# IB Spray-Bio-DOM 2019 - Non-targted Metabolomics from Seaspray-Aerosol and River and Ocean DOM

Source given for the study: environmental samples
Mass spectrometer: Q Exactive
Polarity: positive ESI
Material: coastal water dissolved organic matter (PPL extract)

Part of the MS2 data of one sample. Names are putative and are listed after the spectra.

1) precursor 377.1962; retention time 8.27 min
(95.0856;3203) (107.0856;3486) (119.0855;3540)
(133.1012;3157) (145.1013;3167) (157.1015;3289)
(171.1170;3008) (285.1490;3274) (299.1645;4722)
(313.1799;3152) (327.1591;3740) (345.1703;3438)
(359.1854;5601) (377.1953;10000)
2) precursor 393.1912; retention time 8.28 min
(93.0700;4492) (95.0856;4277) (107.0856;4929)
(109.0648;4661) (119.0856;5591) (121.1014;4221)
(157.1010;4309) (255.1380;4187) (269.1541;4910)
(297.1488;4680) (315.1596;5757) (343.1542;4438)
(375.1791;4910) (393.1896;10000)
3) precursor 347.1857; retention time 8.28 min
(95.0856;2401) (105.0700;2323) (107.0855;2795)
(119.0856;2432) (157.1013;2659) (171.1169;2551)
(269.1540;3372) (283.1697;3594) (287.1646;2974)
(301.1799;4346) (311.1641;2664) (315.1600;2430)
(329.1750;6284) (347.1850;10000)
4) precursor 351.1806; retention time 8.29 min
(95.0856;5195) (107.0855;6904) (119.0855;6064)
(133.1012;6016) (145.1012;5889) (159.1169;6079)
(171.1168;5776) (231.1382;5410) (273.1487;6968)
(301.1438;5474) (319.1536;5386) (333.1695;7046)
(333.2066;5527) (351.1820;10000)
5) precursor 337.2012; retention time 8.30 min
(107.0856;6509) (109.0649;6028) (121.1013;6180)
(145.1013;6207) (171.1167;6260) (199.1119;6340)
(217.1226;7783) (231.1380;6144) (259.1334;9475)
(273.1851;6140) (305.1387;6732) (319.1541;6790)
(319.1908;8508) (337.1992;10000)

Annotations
1 (377.1962): The ion is C21H29O6+. Class: Prenol lipids. Estimated probability 1.00.
2 (393.1912): C21H29O7+; most likely C21H28O7 as [M+H]+. No structure assigned.
3 (347.1857): Fragments: 329.1750 C20H25O4+, 301.1799 C19H25O3+, 283.1697 C19H23O2+. The ion is C20H27O5+. Estimated probability 1.00.
4 (351.1806): C19H27O6+; most likely C19H26O6 as [M+H]+. No structure assigned.
5 (337.2012): Fragments: 319.1908 C19H27O4+, 259.1334 C16H19O3+, 217.1226 C14H17O2+, 107.0856 C8H11+. Ion formula probably C19H29O5+. Estimated probability 0.72.
